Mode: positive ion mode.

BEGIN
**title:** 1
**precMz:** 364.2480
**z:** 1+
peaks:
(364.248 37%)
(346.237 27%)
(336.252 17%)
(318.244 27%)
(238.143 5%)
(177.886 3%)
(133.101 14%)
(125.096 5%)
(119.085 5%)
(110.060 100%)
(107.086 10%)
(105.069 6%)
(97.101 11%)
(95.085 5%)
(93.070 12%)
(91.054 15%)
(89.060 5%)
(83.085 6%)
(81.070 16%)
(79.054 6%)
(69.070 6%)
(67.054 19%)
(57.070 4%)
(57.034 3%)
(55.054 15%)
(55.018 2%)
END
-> The ion is C21H34NO4+. CE 27.5.
Peak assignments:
  364.248 C21H34NO4+ precursor
  346.237 C21H32NO3+ (H2O lost)
  336.252 C20H34NO3+ (CO lost)
  238.143 C13H20NO3+
  133.101 C10H13+
  125.096 C8H13O+
  119.085 C9H11+
  110.060 C6H8NO+
  107.086 C8H11+
  105.069 C8H9+
  97.101 C7H13+
  95.085 C7H11+
  93.070 C7H9+
  91.054 C7H7+
  83.085 C6H11+
  81.070 C6H9+
  79.054 C6H7+
  69.070 C5H9+
  67.054 C5H7+
  55.054 C4H7+

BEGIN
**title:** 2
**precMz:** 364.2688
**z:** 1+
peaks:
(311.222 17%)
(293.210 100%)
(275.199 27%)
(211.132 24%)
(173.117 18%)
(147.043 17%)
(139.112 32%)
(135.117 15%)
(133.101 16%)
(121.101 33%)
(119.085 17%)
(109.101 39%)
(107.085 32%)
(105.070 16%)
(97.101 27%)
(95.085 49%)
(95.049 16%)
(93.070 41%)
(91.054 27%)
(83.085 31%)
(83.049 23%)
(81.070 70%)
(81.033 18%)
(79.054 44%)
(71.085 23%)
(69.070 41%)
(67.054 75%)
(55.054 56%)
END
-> C18H38NO6+; most likely C18H34O6 as [M+NH4]+. No structure assigned. CE 27.5.
Peak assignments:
  311.222 C18H31O4+ (2 H2O + NH3 lost)
  293.210 C18H29O3+ (H9NO3 lost)
  275.199 C18H27O2+ (H11NO4 lost)
  173.117 C9H17O3+
  147.043 C9H7O2+
  139.112 C9H15O+
  135.117 C10H15+
  133.101 C10H13+
  121.101 C9H13+
  119.085 C9H11+
  109.101 C8H13+
  107.085 C8H11+
  105.070 C8H9+
  97.101 C7H13+
  95.085 C7H11+
  95.049 C6H7O+
  93.070 C7H9+
  91.054 C7H7+
  83.085 C6H11+
  83.049 C5H7O+
  81.070 C6H9+
  81.033 C5H5O+
  79.054 C6H7+
  71.085 C5H11+
  69.070 C5H9+
  67.054 C5H7+
  55.054 C4H7+

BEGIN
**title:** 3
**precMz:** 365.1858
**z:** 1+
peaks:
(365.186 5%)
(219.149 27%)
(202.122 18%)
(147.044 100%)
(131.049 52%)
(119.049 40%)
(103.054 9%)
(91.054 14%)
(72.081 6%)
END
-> C22H25N2O3+; most likely C22H24N2O3 as [M+H]+. No structure assigned. Likely class: Cinnamic acids and derivatives. CE 27.5.
Peak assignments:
  365.186 C22H25N2O3+ precursor
  219.149 C13H19N2O+
  202.122 C13H16NO+
  147.044 C9H7O2+
  131.049 C9H7O+
  119.049 C8H7O+
  103.054 C8H7+
  91.054 C7H7+
  72.081 C4H10N+
Chance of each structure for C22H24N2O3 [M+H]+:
  O=C(C=Cc1ccccc1)NCCCCNC(=O)C=Cc1ccc(O)cc1 (in silico) (0.20)
  not listed (0.80)

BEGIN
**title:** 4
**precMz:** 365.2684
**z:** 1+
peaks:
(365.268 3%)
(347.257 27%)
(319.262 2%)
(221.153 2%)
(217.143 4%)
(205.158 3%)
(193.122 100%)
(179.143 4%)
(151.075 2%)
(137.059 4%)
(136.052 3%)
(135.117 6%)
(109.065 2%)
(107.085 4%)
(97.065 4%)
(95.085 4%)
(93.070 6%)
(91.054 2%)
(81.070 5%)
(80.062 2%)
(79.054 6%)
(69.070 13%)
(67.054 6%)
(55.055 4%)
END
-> The ion is C22H37O4+. CE 27.5.
Peak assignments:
  365.268 C22H37O4+ precursor
  347.257 C22H35O3+ (H2O lost)
  217.143 C11H21O4+
  193.122 C12H17O2+
  135.117 C10H15+
  107.085 C8H11+
  95.085 C7H11+
  93.070 C7H9+
  81.070 C6H9+
  79.054 C6H7+
  69.070 C5H9+
  67.054 C5H7+

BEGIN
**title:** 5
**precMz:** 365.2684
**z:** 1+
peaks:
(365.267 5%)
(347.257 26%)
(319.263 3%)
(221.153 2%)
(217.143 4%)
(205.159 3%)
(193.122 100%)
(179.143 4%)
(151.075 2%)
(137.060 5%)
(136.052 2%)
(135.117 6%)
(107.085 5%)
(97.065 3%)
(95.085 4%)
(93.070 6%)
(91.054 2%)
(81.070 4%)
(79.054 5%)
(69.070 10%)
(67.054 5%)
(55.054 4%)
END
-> The ion is C22H37O4+. Likely class: Fatty Acyls. CE 27.5.
Peak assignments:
  365.267 C22H37O4+ precursor
  347.257 C22H35O3+ (H2O lost)
  217.143 C11H21O4+
  193.122 C12H17O2+
  137.060 C8H9O2+
  135.117 C10H15+
  107.085 C8H11+
  93.070 C7H9+
  81.070 C6H9+
  79.054 C6H7+
  69.070 C5H9+
  67.054 C5H7+
  55.054 C4H7+

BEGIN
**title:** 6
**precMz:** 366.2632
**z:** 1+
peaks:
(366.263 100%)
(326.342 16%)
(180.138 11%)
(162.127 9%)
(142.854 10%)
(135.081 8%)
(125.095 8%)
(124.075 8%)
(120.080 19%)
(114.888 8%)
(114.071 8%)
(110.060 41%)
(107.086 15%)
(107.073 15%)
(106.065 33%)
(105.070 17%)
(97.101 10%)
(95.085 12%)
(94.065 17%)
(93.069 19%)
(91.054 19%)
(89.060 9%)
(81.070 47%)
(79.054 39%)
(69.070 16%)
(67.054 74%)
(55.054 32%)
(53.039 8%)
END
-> The ion is C21H36NO4+. CE 27.5.
Peak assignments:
  366.263 C21H36NO4+ precursor
  180.138 C11H18NO+
  162.127 C11H16N+
  135.081 C9H11O+
  125.095 C8H13O+
  124.075 C7H10NO+
  120.080 C8H10N+
  110.060 C6H8NO+
  107.086 C8H11+
  107.073 C7H9N+•
  106.065 C7H8N+
  105.070 C8H9+
  97.101 C7H13+
  95.085 C7H11+
  94.065 C6H8N+
  93.069 C7H9+
  91.054 C7H7+
  81.070 C6H9+
  79.054 C6H7+
  69.070 C5H9+
  67.054 C5H7+
  55.054 C4H7+
  53.039 C4H5+

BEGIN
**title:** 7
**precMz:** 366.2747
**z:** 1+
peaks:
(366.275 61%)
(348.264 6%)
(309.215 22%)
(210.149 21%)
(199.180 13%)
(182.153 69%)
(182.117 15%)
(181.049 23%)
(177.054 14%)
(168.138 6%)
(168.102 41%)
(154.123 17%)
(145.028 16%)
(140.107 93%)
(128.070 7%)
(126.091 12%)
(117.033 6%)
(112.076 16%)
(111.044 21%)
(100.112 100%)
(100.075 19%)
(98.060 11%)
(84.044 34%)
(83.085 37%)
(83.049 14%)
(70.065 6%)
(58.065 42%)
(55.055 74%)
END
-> Ion formula probably C20H36N3O3+. CE 27.5.
Peak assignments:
  366.275 C20H36N3O3+ precursor
  348.264 C20H34N3O2+ (H2O lost)
  210.149 C12H20NO2+
  199.180 C11H23N2O+
  182.153 C11H20NO+
  182.117 C10H16NO2+
  177.054 C10H9O3+
  168.138 C10H18NO+
  168.102 C9H14NO2+
  154.123 C9H16NO+
  145.028 C9H5O2+
  140.107 C8H14NO+
  128.070 C6H10NO2+
  126.091 C7H12NO+
  117.033 C8H5O+
  112.076 C6H10NO+
  111.044 C6H7O2+
  100.112 C6H14N+
  100.075 C5H10NO+
  98.060 C5H8NO+
  84.044 C4H6NO+
  83.085 C6H11+
  83.049 C5H7O+
  70.065 C4H8N+
  58.065 C3H8N+
  55.055 C4H7+
Chance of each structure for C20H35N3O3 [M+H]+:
  CCC1CCN(C(=O)NCCCCCN2C(=O)CC(C(C)(C)C)C2=O)C1 (0.22)
  not listed (0.78)

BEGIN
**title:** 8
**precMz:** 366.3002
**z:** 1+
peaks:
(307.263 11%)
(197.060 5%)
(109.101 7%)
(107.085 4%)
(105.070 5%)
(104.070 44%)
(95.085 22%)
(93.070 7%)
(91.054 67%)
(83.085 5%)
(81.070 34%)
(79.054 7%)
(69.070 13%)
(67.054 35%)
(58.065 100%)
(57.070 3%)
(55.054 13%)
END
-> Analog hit: FA 18:2 amide of leucine | [M+H]+ | delta -28.0313 | -C2H4. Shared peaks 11, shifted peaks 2. Ion C22H40NO3+, neutral C22H39NO3. Likely change: C2H4 fewer (chain two carbons shorter). The formula is firmer than the structure. CE 27.5.
Peak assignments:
  109.101 C8H13+
  107.085 C8H11+
  105.070 C8H9+
  104.070 C4H10NO2+
  95.085 C7H11+
  93.070 C7H9+
  91.054 C7H7+
  83.085 C6H11+
  81.070 C6H9+
  79.054 C6H7+
  69.070 C5H9+
  67.054 C5H7+
  58.065 C3H8N+
  57.070 C4H9+
  55.054 C4H7+

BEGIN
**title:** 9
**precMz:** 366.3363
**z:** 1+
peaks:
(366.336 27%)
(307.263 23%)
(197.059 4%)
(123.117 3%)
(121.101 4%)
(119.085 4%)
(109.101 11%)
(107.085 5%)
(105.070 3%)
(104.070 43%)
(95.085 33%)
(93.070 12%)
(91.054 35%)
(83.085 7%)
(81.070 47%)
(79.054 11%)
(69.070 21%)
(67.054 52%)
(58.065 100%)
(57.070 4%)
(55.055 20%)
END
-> The ion is C23H44NO2+. CE 27.5.
Peak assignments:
  366.336 C23H44NO2+ precursor
  307.263 C20H35O2+ (C3H9N lost)
  121.101 C9H13+
  109.101 C8H13+
  107.085 C8H11+
  104.070 C4H10NO2+
  95.085 C7H11+
  93.070 C7H9+
  91.054 C7H7+
  83.085 C6H11+
  81.070 C6H9+
  79.054 C6H7+
  69.070 C5H9+
  67.054 C5H7+
  58.065 C3H8N+
  55.055 C4H7+

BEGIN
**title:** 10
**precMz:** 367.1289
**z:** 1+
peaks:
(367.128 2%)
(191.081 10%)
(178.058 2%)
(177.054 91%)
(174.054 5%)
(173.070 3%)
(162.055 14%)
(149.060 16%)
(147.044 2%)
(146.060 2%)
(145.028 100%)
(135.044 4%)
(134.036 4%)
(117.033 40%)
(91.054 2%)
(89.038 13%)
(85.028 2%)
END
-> Ion formula probably C20H19N2O5+. CE 27.5.
Peak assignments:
  367.128 C20H19N2O5+ precursor
  191.081 C10H11N2O2+
  177.054 C10H9O3+
  174.054 C10H8NO2+
  162.055 C9H8NO2+
  149.060 C9H9O2+
  145.028 C9H5O2+
  135.044 C8H7O2+
  117.033 C8H5O+
  89.038 C7H5+
Chance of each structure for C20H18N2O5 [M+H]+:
  COc1cc(C=CC(=O)NCC(=O)c2c[nH]c3ccc(O)cc23)ccc1O (0.12)
  COc1cc(C=CC(=O)OC(C)c2nc3ccccc3c(=O)[nH]2)ccc1O (0.04)
  not listed (0.84)

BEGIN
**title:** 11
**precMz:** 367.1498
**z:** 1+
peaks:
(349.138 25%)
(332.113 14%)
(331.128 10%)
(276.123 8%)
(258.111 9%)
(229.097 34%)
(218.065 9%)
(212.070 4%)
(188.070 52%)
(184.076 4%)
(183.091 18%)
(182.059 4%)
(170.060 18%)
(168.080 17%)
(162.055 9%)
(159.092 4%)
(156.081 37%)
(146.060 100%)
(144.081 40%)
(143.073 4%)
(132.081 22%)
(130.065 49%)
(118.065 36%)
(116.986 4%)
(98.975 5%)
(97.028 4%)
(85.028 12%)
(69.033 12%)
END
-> Tentative: 1-beta-D-Glucopyranosyl-L-tryptophan (C17H22N2O7, [M+H]+), NC(Cc1cn(C2OC(CO)C(O)C(O)C2O)c2ccccc12)C(=O)O, or a close isomer. CE 27.5.
Peak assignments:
  332.113 C17H18NO6+ (H2O + NH3 lost)
  276.123 C15H18NO4+ (C2H5NO3 lost)
  258.111 C15H16NO3+
  229.097 C13H13N2O2+
  218.065 C8H12NO6+
  188.070 C11H10NO2+
  184.076 C12H10NO+
  183.091 C12H11N2+
  182.059 C12H8NO+
  170.060 C11H8NO+
  168.080 C12H10N+
  159.092 C10H11N2+
  156.081 C11H10N+
  146.060 C9H8NO+
  144.081 C10H10N+
  132.081 C9H10N+
  130.065 C9H8N+
  118.065 C8H8N+
  85.028 C4H5O2+

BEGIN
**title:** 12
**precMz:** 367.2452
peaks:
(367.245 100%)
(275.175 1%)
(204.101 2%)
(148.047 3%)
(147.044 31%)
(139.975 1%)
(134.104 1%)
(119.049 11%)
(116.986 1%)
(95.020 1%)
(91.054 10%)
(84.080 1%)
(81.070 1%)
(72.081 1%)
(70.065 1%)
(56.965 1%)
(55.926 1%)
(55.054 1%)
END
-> No annotation. CE 27.5.

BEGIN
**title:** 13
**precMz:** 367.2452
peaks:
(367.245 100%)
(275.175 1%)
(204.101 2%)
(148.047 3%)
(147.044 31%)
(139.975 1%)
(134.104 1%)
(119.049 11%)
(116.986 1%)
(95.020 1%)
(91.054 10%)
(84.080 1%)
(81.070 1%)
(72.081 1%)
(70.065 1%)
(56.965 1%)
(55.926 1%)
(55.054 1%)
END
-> No confident match or formula. CE 27.5.

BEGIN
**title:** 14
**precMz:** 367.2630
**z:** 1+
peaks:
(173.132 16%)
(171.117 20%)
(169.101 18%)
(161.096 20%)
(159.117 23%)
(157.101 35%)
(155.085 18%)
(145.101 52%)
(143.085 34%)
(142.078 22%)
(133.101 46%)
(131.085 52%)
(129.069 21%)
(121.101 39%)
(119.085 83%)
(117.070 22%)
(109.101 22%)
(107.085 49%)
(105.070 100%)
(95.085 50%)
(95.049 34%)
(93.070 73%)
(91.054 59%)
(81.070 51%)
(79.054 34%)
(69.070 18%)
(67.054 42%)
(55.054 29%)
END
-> The ion is C25H35O2+. Likely class: Prenol lipids. CE 27.5.
Peak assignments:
  173.132 C13H17+
  171.117 C13H15+
  169.101 C13H13+
  161.096 C11H13O+
  159.117 C12H15+
  157.101 C12H13+
  155.085 C12H11+
  145.101 C11H13+
  143.085 C11H11+
  142.078 C11H10+•
  133.101 C10H13+
  131.085 C10H11+
  129.069 C10H9+
  121.101 C9H13+
  119.085 C9H11+
  117.070 C9H9+
  109.101 C8H13+
  107.085 C8H11+
  105.070 C8H9+
  95.085 C7H11+
  95.049 C6H7O+
  93.070 C7H9+
  91.054 C7H7+
  81.070 C6H9+
  79.054 C6H7+
  69.070 C5H9+
  67.054 C5H7+
  55.054 C4H7+

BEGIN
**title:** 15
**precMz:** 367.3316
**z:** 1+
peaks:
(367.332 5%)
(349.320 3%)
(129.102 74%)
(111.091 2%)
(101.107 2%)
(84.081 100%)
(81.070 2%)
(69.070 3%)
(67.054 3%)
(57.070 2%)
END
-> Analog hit: Lys-C16:0 | CCCCCCCCCCCCCCCC(=O)NC(CCCCN)C(=O)O | [M+H]+ | delta -18.0106 | -H2O. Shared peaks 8, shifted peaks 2. That gives C22H43N2O2+. Likely change: water lost: an anhydro form, or an in-source dehydration ion of the same compound. The link is tentative. CE 27.5.
Peak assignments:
  367.332 C22H43N2O2+ precursor
  349.320 C22H41N2O+ (H2O lost)
  129.102 C6H13N2O+
  111.091 C6H11N2+
  101.107 C5H13N2+
  84.081 C5H10N+
  81.070 C6H9+
  69.070 C5H9+
  67.054 C5H7+
  57.070 C4H9+

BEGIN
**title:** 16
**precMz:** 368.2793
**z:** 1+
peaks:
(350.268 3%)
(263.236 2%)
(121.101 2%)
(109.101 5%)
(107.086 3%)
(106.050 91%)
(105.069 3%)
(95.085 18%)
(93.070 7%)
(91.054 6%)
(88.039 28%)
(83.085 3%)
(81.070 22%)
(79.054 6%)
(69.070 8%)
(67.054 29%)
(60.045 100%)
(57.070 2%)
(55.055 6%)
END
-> The ion is C21H38NO4+. Likely class: Carboxylic acids and derivatives. CE 27.5.
Peak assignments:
  109.101 C8H13+
  106.050 C3H8NO3+
  95.085 C7H11+
  93.070 C7H9+
  91.054 C7H7+
  88.039 C3H6NO2+
  81.070 C6H9+
  79.054 C6H7+
  69.070 C5H9+
  67.054 C5H7+
  60.045 C2H6NO+
  55.055 C4H7+

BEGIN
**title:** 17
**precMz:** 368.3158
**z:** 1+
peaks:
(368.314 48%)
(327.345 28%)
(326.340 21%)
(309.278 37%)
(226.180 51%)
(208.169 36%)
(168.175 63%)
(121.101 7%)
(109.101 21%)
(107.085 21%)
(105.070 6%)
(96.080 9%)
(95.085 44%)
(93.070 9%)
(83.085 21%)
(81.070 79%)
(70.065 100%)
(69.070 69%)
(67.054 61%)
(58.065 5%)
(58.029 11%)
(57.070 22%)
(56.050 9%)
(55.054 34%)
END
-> Ion formula probably C22H42NO3+. CE 27.5.
Peak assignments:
  368.314 C22H42NO3+ precursor
  309.278 C20H37O2+ (C2H5NO lost)
  226.180 C13H24NO2+
  208.169 C13H22NO+
  168.175 C11H22N+
  121.101 C9H13+
  109.101 C8H13+
  107.085 C8H11+
  105.070 C8H9+
  96.080 C6H10N+
  95.085 C7H11+
  93.070 C7H9+
  83.085 C6H11+
  81.070 C6H9+
  70.065 C4H8N+
  69.070 C5H9+
  67.054 C5H7+
  58.065 C3H8N+
  58.029 C2H4NO+
  57.070 C4H9+
  56.050 C3H6N+
  55.054 C4H7+

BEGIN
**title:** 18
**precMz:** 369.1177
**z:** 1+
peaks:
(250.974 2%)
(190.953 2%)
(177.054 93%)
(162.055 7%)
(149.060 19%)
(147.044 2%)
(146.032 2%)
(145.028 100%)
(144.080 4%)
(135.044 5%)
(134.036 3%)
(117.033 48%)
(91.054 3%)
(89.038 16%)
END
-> Neutral formula C17H20O9 ([M+H]+); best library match 3-O-Feruloylquinic acid, SMILES COc1cc(C=CC(=O)OC2CC(O)(C(=O)O)CC(O)C2O)ccc1O. Ambiguous: 4-Feruloylquinic acid (COc1cc(C=CC(=O)OC2C(O)CC(O)(C(=O)O)CC2O)ccc1O) fits too. CE 27.5.
Peak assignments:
  177.054 C10H9O3+
  149.060 C9H9O2+
  145.028 C9H5O2+
  135.044 C8H7O2+
  117.033 C8H5O+
  91.054 C7H7+
  89.038 C7H5+

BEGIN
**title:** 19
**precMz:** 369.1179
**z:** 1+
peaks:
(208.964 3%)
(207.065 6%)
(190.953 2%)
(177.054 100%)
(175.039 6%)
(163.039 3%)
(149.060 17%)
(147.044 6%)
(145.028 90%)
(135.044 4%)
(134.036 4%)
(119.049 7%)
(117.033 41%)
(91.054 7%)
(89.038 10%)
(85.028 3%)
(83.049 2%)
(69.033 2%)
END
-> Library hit: 3-O-Feruloylquinic acid; C17H20O9; [M+H]+; Oc1ccc(C=CC(=O)OC2CC(O)(C(=O)O)CC(O)C2O)cc1OC. Alternative with the same formula: 4-Feruloylquinic acid (COc1cc(C=CC(=O)OC2C(O)CC(O)(C(=O)O)CC2O)ccc1O). Belongs to Organic oxygen compounds > Organooxygen compounds. CE 27.5.
Peak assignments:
  177.054 C10H9O3+
  163.039 C9H7O3+
  149.060 C9H9O2+
  145.028 C9H5O2+
  135.044 C8H7O2+
  117.033 C8H5O+
  91.054 C7H7+
  89.038 C7H5+

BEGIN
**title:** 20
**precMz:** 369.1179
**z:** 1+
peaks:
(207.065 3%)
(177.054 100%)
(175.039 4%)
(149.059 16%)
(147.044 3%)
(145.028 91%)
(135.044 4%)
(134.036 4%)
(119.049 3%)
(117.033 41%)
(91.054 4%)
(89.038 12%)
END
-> Putatively 4-Feruloylquinic acid (C17H20O9, [M+H]+): O(C(=O)C=Cc1ccc(O)c(OC)c1)C1C(O)CC(O)(C(=O)O)CC1O Alternative with the same formula: 3-O-Feruloylquinic acid (COc1cc(C=CC(=O)OC2CC(O)(C(=O)O)CC(O)C2O)ccc1O). CE 27.5.
Peak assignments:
  177.054 C10H9O3+
  149.059 C9H9O2+
  145.028 C9H5O2+
  135.044 C8H7O2+
  117.033 C8H5O+
  89.038 C7H5+

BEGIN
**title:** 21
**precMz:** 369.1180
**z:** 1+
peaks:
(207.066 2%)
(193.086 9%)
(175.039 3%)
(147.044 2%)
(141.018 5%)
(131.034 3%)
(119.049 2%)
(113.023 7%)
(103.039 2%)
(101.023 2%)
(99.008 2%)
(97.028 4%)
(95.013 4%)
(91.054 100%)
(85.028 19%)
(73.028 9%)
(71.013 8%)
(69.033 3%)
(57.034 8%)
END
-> The ion is C17H21O9+. Likely class: Organooxygen compounds. CE 27.5.
Peak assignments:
  193.086 C11H13O3+
  141.018 C6H5O4+
  113.023 C5H5O3+
  97.028 C5H5O2+
  95.013 C5H3O2+
  91.054 C7H7+
  85.028 C4H5O2+
  73.028 C3H5O2+
  71.013 C3H3O2+
  57.034 C3H5O+

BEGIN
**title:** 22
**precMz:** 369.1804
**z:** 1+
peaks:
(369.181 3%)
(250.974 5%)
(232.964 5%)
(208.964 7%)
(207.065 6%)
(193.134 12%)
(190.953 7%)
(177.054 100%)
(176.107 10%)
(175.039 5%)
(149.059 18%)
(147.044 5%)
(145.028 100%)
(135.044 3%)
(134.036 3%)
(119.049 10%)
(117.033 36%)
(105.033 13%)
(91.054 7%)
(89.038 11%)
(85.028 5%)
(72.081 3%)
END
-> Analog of Feruloylputrescine (COc1cc(C=CC(=O)NCCCCN)ccc1O); mass difference +104.0262, +C7H4O. 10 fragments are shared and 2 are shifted. That gives C21H24N2O4 ([M+H]+). The formula is firmer than the structure. CE 27.5.
Peak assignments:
  369.181 C21H25N2O4+ precursor
  193.134 C11H17N2O+
  177.054 C10H9O3+
  176.107 C11H14NO+
  149.059 C9H9O2+
  147.044 C9H7O2+
  145.028 C9H5O2+
  135.044 C8H7O2+
  117.033 C8H5O+
  105.033 C7H5O+
  89.038 C7H5+
  72.081 C4H10N+

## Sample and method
Organism listed for the study: Zea mays
MS platform: Q Exactive
Project: Reference metabolome of Zea mays, several tissues, redundant spectra removed
